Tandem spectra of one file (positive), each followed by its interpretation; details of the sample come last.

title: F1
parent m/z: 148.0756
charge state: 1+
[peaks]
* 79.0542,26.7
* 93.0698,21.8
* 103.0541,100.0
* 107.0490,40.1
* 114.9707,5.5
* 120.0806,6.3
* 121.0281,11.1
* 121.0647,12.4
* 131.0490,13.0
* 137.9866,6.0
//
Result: The ion is C9H10NO+.
Assigned peaks: 79.0542 C6H7+; 93.0698 C7H9+; 103.0541 C8H7+; 107.0490 C7H7O+; 120.0806 C8H10N+; 121.0647 C8H9O+; 131.0490 C9H7O+

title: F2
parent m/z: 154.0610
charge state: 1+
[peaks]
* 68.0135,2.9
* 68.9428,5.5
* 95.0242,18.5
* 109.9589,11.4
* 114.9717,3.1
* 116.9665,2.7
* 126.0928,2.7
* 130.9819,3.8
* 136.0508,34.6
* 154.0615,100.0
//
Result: C6H8N3O2+; most likely C6H7N3O2 as [M+H]+. No structure assigned.
Assigned peaks: 68.0135 C3H2NO+; 95.0242 C4H3N2O+; 136.0508 C6H6N3O+; 154.0615 C6H8N3O2+ precursor
Possible structures for C6H7N3O2 [M+H]+ (probability): 4-amino-2-methylpyrimidine-5-carboxylic acid, Cc1ncc(C(=O)O)c(N)n1: 0.17; other: 0.83

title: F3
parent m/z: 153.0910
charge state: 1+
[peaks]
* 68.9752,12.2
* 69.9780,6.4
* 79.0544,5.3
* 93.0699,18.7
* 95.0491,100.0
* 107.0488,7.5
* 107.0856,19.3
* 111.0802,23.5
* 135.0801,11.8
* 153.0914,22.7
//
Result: The ion is C9H13O2+.
Assigned peaks: 79.0544 C6H7+; 93.0699 C7H9+; 95.0491 C6H7O+; 107.0488 C7H7O+; 107.0856 C8H11+; 111.0802 C7H11O+; 135.0801 C9H11O+; 153.0914 C9H13O2+ precursor

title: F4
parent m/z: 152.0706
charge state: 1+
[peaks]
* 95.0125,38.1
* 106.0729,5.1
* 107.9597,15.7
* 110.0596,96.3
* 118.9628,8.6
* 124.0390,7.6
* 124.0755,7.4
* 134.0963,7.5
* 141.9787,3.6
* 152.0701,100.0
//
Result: [M+H]+ of C8H9NO2: Acetaminophen, CC(=O)Nc1ccc(O)cc1.
Assigned peaks: 95.0125 C5H3O2+; 110.0596 C6H8NO+; 124.0390 C6H6NO2+; 124.0755 C7H10NO+; 152.0701 C8H10NO2+ precursor
Possible structures for C8H9NO2 [M+H]+ (probability): Acetaminophen, CC(=O)Nc1ccc(O)cc1: 0.92; other: 0.08

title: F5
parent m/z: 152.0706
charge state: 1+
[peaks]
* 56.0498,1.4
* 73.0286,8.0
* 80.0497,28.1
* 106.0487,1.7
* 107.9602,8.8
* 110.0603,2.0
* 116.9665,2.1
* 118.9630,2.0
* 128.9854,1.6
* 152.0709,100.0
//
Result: The ion is C8H10NO2+.
Assigned peaks: 56.0498 C3H6N+; 73.0286 C3H5O2+; 80.0497 C5H6N+; 110.0603 C6H8NO+; 152.0709 C8H10NO2+ precursor

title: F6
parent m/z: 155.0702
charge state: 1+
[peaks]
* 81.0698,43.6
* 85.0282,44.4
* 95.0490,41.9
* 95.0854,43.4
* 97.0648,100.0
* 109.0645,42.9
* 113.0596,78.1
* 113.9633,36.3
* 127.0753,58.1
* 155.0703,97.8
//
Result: The ion is C8H11O3+.
Assigned peaks: 81.0698 C6H9+; 85.0282 C4H5O2+; 95.0490 C6H7O+; 97.0648 C6H9O+; 109.0645 C7H9O+; 113.0596 C6H9O2+; 127.0753 C7H11O2+; 155.0703 C8H11O3+ precursor

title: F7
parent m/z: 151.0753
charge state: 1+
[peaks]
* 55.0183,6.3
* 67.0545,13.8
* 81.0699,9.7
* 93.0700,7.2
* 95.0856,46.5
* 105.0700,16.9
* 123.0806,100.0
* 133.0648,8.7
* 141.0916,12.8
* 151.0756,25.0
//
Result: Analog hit: 4-Methylcatechol | Cc1ccc(O)c(O)c1 | [M+H]+ | delta +26.0157 | +C2H2. So [M+H]+ of C9H10O2. Most simply C2H2 more (two carbons and a double bond), position undetermined. Treat the relationship as a lead only. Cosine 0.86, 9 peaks.
Assigned peaks: 55.0183 C3H3O+; 67.0545 C5H7+; 81.0699 C6H9+; 93.0700 C7H9+; 95.0856 C7H11+; 105.0700 C8H9+; 123.0806 C8H11O+; 133.0648 C9H9O+; 151.0756 C9H11O2+ precursor

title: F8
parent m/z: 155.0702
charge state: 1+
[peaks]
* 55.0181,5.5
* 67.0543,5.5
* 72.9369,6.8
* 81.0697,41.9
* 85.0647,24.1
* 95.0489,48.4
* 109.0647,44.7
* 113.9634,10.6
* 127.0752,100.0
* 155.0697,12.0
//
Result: The ion is C8H11O3+.
Assigned peaks: 55.0181 C3H3O+; 67.0543 C5H7+; 81.0697 C6H9+; 85.0647 C5H9O+; 95.0489 C6H7O+; 109.0647 C7H9O+; 127.0752 C7H11O2+; 155.0697 C8H11O3+ precursor

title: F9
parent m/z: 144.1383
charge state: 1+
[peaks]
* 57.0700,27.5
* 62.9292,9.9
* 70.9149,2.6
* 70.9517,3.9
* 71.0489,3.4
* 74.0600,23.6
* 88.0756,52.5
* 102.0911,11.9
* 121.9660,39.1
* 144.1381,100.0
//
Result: C8H18NO+; most likely C8H17NO as [M+H]+. No structure assigned.
Assigned peaks: 57.0700 C4H9+; 71.0489 C4H7O+; 74.0600 C3H8NO+; 88.0756 C4H10NO+; 102.0911 C5H12NO+; 144.1381 C8H18NO+ precursor
Possible structures for C8H17NO [M+H]+ (probability): Octanamide, CCCCCCCC(N)=O: 0.46; other: 0.54

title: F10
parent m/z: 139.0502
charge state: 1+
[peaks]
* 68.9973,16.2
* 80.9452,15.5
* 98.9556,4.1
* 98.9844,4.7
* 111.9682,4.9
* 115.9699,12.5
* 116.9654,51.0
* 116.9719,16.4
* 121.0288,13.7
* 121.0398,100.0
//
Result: C6H7N2O2+; most likely C6H6N2O2 as [M+H]+. No structure assigned.
Assigned peaks: 68.9973 C3HO2+; 121.0398 C6H5N2O+
Possible structures for C6H6N2O2 [M+H]+ (probability): 2-aminonicotinic acid, Nc1ncccc1C(=O)O: 0.33; Urocanic acid, O=C(O)C=Cc1cnc[nH]1: 0.11; 2-methanimidoyl-1H-pyrrole-3-carboxylic acid, N=Cc1[nH]ccc1C(=O)O: 0.04; 1H-diazepine-5-carboxylic acid, O=C(O)C1=CC=NNC=C1: 0.03; other: 0.49

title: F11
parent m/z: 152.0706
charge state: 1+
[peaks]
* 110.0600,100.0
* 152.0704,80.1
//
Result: C8H10NO2+; most likely C8H9NO2 as [M+H]+. No structure assigned.
Assigned peaks: 110.0600 C6H8NO+; 152.0704 C8H10NO2+ precursor
Possible structures for C8H9NO2 [M+H]+ (probability): Acetaminophen, CC(=O)Nc1ccc(O)cc1: 0.21; other: 0.79

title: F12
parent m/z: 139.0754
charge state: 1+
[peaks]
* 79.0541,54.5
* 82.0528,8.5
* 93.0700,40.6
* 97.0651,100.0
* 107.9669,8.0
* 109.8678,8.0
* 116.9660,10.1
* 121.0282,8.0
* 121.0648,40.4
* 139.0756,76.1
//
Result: The ion is C8H11O2+.
Assigned peaks: 79.0541 C6H7+; 93.0700 C7H9+; 97.0651 C6H9O+; 121.0648 C8H9O+; 139.0756 C8H11O2+ precursor

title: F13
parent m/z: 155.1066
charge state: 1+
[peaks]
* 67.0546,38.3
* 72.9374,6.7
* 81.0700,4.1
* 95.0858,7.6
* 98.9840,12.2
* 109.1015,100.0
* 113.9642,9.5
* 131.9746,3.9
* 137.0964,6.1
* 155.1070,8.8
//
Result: C9H15O2+; most likely C9H14O2 as [M+H]+. No structure assigned.
Assigned peaks: 67.0546 C5H7+; 81.0700 C6H9+; 95.0858 C7H11+; 109.1015 C8H13+; 137.0964 C9H13O+; 155.1070 C9H15O2+ precursor

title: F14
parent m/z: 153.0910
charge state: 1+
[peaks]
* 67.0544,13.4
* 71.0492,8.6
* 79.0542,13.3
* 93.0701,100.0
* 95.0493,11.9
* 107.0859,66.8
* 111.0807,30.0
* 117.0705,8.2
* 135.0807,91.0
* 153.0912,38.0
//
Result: The ion is C9H13O2+.
Assigned peaks: 67.0544 C5H7+; 71.0492 C4H7O+; 79.0542 C6H7+; 93.0701 C7H9+; 95.0493 C6H7O+; 107.0859 C8H11+; 111.0807 C7H11O+; 117.0705 C9H9+; 135.0807 C9H11O+; 153.0912 C9H13O2+ precursor

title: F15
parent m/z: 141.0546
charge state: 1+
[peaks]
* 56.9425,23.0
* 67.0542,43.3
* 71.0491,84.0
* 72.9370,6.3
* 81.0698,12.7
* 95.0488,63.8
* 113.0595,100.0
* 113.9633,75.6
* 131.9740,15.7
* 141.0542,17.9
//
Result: The ion is C7H9O3+.
Assigned peaks: 67.0542 C5H7+; 71.0491 C4H7O+; 95.0488 C6H7O+; 113.0595 C6H9O2+; 141.0542 C7H9O3+ precursor

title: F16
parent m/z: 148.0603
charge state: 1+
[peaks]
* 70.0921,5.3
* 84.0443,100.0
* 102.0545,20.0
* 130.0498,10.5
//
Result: [M+H]+ of C5H9NO4: glutamic acid, NC(CCC(=O)O)C(=O)O.
Assigned peaks: 84.0443 C4H6NO+; 102.0545 C4H8NO2+; 130.0498 C5H8NO3+
Possible structures for C5H9NO4 [M+H]+ (probability): glutamic acid, NC(CCC(=O)O)C(=O)O: 0.92; other: 0.08

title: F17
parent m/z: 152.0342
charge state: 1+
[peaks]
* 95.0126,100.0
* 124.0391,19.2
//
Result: C7H6NO3+; most likely C7H5NO3 as [M+H]+. No structure assigned.
Assigned peaks: 95.0126 C5H3O2+; 124.0391 C6H6NO2+
Possible structures for C7H5NO3 [M+H]+ (probability): 4-Nitrobenzaldehyde, O=Cc1ccc([N+](=O)[O-])cc1: 0.26; cyanomethyl furan-3-carboxylate, N#CCOC(=O)c1ccoc1: 0.03; other: 0.71

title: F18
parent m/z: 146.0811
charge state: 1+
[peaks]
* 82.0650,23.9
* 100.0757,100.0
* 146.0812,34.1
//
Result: C6H12NO3+; most likely C6H11NO3 as [M+H]+. No structure assigned.
Assigned peaks: 82.0650 C5H8N+; 100.0757 C5H10NO+; 146.0812 C6H12NO3+ precursor
Possible structures for C6H11NO3 [M+H]+ (probability): CN1CC(O)CC1C(=O)O: 0.30; O=C(O)C1CCC(O)CN1: 0.09; other: 0.61

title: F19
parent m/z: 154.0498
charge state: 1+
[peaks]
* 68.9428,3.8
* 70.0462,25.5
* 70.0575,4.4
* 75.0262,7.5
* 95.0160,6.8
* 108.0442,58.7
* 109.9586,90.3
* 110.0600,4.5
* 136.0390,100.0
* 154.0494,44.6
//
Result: C7H8NO3+; most likely C7H7NO3 as [M+H]+. No structure assigned.
Assigned peaks: 108.0442 C6H6NO+; 110.0600 C6H8NO+; 136.0390 C7H6NO2+; 154.0494 C7H8NO3+ precursor

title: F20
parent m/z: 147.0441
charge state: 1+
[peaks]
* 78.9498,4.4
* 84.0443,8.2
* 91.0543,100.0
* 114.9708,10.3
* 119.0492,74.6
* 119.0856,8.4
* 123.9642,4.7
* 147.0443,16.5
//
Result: The ion is C9H7O2+.
Assigned peaks: 91.0543 C7H7+; 119.0492 C8H7O+; 147.0443 C9H7O2+ precursor

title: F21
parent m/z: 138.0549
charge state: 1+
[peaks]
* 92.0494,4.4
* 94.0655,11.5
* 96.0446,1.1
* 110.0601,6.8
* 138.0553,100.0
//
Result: The ion is C7H8NO2+.
Assigned peaks: 92.0494 C6H6N+; 94.0655 C6H8N+; 96.0446 C5H6NO+; 110.0601 C6H8NO+; 138.0553 C7H8NO2+ precursor

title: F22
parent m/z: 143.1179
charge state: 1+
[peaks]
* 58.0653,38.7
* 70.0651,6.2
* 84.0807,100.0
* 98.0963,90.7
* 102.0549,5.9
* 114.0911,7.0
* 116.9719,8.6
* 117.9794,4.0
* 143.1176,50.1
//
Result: The ion is C7H15N2O+.
Assigned peaks: 58.0653 C3H8N+; 70.0651 C4H8N+; 84.0807 C5H10N+; 98.0963 C6H12N+; 114.0911 C6H12NO+; 143.1176 C7H15N2O+ precursor
Possible structures for C7H16N2O2 [M+H-H2O]+ (probability): N-Methyllysine, CNCCCCC(N)C(=O)O: 0.22; CNC(CCCCN)C(=O)O: 0.10; other: 0.68

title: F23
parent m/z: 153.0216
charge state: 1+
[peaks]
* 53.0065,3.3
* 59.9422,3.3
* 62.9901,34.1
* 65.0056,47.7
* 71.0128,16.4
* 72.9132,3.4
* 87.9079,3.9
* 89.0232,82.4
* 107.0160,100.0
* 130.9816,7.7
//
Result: C4H9O4S+; most likely C4H8O4S as [M+H]+. No structure assigned.
Assigned peaks: 62.9901 CH3OS+; 65.0056 CH5OS+; 71.0128 C3H3O2+; 89.0232 C3H5O3+; 107.0160 C3H7O2S+
Possible structures for C4H8O4S [M+H]+ (probability): 2-hydroxy-3-methylsulfinylpropanoic acid, C[S+]([O-])CC(O)C(=O)O (in silico): 0.20; 3-Hydroxy-3-(methyl-sulphinyl)-propanoic acid, C[S+]([O-])C(O)CC(=O)O: 0.05; other: 0.75

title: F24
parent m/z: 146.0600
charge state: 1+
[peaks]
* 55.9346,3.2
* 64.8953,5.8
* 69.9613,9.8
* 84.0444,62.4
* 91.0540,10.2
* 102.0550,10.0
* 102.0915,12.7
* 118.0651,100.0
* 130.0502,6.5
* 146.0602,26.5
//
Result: The ion is C9H8NO+.
Assigned peaks: 91.0540 C7H7+; 118.0651 C8H8N+; 146.0602 C9H8NO+ precursor

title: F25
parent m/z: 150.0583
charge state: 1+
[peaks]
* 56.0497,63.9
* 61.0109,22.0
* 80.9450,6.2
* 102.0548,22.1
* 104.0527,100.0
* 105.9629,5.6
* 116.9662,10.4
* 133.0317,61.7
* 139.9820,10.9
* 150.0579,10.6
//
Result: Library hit: Methionine; C5H11NO2S; [M+H]+; CSCCC(N)C(=O)O. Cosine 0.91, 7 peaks.
Assigned peaks: 56.0497 C3H6N+; 61.0109 C2H5S+; 102.0548 C4H8NO2+; 104.0527 C4H10NS+; 133.0317 C5H9O2S+; 150.0579 C5H12NO2S+ precursor

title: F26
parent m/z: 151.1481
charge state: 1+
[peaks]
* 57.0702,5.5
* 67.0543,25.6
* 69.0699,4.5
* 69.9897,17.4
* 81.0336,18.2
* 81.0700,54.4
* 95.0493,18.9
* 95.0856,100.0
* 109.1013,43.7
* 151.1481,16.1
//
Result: The ion is C11H19+.
Assigned peaks: 57.0702 C4H9+; 67.0543 C5H7+; 69.0699 C5H9+; 81.0700 C6H9+; 95.0856 C7H11+; 109.1013 C8H13+; 151.1481 C11H19+ precursor

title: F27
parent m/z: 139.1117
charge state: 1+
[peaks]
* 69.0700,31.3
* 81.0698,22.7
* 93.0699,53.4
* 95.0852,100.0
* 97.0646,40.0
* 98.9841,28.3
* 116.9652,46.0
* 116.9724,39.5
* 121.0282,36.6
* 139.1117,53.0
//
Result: The ion is C9H15O+.
Assigned peaks: 69.0700 C5H9+; 81.0698 C6H9+; 93.0699 C7H9+; 95.0852 C7H11+; 97.0646 C6H9O+; 139.1117 C9H15O+ precursor
Possible structures for C9H14O [M+H]+ (probability): Trans,cis-2,6-Nonadienal, CCC=CCCC=CC=O: 0.16; other: 0.84

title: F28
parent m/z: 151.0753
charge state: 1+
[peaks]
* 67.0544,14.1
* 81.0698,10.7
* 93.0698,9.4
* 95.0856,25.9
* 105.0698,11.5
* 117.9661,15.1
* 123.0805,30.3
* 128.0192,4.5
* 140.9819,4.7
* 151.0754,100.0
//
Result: The ion is C9H11O2+.
Assigned peaks: 67.0544 C5H7+; 81.0698 C6H9+; 93.0698 C7H9+; 95.0856 C7H11+; 105.0698 C8H9+; 123.0805 C8H11O+; 151.0754 C9H11O2+ precursor
Possible structures for C9H10O2 [M+H]+ (probability): 2-Ethyl-4-(2-furanyl)-2-propenal, CCC(C=O)=Cc1ccco1: 0.12; 2-methyl-3-(3-methylfuran-2-yl)prop-2-enal, CC(C=O)=Cc1occc1C: 0.06; other: 0.82

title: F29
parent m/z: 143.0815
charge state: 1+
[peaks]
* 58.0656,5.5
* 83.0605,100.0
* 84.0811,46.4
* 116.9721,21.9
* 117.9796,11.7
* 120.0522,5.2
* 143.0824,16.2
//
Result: The ion is C6H11N2O2+.
Assigned peaks: 58.0656 C3H8N+; 83.0605 C4H7N2+; 84.0811 C5H10N+; 143.0824 C6H11N2O2+ precursor

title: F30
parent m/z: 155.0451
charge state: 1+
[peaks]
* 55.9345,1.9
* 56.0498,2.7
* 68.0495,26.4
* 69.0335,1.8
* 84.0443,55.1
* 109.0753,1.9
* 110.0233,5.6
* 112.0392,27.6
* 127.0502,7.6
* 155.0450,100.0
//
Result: C6H7N2O3+; most likely C6H6N2O3 as [M+H]+. No structure assigned.
Assigned peaks: 56.0498 C3H6N+; 68.0495 C4H6N+; 84.0443 C4H6NO+; 110.0233 C5H4NO2+; 112.0392 C5H6NO2+; 127.0502 C5H7N2O2+; 155.0450 C6H7N2O3+ precursor
Possible structures for C6H6N2O3 [M+H]+ (probability): 2-(2,4-dioxo-1H-pyrimidin-5-yl)acetaldehyde, O=CCc1c[nH]c(=O)[nH]c1=O: 0.35; 2-(2,4-dioxo-1H-pyrimidin-6-yl)acetaldehyde, O=CCc1cc(=O)[nH]c(=O)[nH]1: 0.04; other: 0.61

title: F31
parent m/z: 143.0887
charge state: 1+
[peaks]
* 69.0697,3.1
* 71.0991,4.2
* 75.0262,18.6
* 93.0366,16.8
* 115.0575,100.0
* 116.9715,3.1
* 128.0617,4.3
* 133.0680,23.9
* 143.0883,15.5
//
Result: The ion is C8H15S+.
Assigned peaks: 75.0262 C3H7S+; 115.0575 C6H11S+; 143.0883 C8H15S+ precursor

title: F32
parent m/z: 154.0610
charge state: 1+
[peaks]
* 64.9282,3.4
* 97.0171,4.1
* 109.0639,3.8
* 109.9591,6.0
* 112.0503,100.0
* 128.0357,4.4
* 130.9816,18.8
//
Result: C6H8N3O2+; most likely C6H7N3O2 as [M+H]+. No structure assigned.
Assigned peaks: 112.0503 C4H6N3O+
Possible structures for C6H7N3O2 [M+H]+ (probability): CC(=O)Nc1cc(O)cnn1 (in silico): 0.11; N-(2-oxo-1H-pyrimidin-6-yl)acetamide, CC(=O)Nc1ccnc(=O)[nH]1: 0.04; other: 0.85

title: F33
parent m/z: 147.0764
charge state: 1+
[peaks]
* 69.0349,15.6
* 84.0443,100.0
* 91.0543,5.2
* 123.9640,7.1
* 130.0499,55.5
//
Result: [M+H]+ of C5H10N2O3: Glutamine, NC(=O)CCC(N)C(=O)O.
Assigned peaks: 84.0443 C4H6NO+; 130.0499 C5H8NO3+
Possible structures for C5H10N2O3 [M+H]+ (probability): Glutamine, NC(=O)CCC(N)C(=O)O: 0.91; other: 0.09

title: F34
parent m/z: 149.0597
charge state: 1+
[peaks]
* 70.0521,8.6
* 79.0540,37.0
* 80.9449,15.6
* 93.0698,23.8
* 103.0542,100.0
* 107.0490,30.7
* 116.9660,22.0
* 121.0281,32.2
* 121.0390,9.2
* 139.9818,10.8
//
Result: The ion is C9H9O2+.
Assigned peaks: 79.0540 C6H7+; 93.0698 C7H9+; 103.0542 C8H7+; 107.0490 C7H7O+; 121.0281 C7H5O2+

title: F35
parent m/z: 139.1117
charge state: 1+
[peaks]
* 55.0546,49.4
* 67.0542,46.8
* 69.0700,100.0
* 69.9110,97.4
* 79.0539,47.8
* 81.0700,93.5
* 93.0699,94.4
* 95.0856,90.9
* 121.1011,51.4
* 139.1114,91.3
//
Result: The ion is C9H15O+.
Assigned peaks: 55.0546 C4H7+; 67.0542 C5H7+; 69.0700 C5H9+; 79.0539 C6H7+; 81.0700 C6H9+; 93.0699 C7H9+; 95.0856 C7H11+; 121.1011 C9H13+; 139.1114 C9H15O+ precursor

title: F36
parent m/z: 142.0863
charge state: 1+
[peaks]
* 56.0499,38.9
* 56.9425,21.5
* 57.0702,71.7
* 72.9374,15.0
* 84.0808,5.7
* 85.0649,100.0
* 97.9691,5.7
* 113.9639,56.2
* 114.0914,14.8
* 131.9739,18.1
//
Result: The ion is C7H12NO2+.
Assigned peaks: 56.0499 C3H6N+; 57.0702 C4H9+; 84.0808 C5H10N+; 85.0649 C5H9O+; 114.0914 C6H12NO+
Possible structures for C7H13NO3 [M+H-H2O]+ (probability): Isovalerylglycine, CC(C)CC(=O)NCC(=O)O: 0.30; other: 0.70

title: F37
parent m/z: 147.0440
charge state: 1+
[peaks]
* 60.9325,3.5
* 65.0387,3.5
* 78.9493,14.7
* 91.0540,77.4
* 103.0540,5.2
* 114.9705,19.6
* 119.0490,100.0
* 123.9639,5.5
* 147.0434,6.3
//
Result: The ion is C9H7O2+.
Assigned peaks: 91.0540 C7H7+; 103.0540 C8H7+; 119.0490 C8H7O+; 147.0434 C9H7O2+ precursor

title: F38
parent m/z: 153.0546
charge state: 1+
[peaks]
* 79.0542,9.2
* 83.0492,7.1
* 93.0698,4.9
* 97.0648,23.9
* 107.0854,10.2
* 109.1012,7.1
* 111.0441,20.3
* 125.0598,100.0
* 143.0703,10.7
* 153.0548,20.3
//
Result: The ion is C8H9O3+.
Assigned peaks: 79.0542 C6H7+; 83.0492 C5H7O+; 97.0648 C6H9O+; 111.0441 C6H7O2+; 125.0598 C7H9O2+; 153.0548 C8H9O3+ precursor
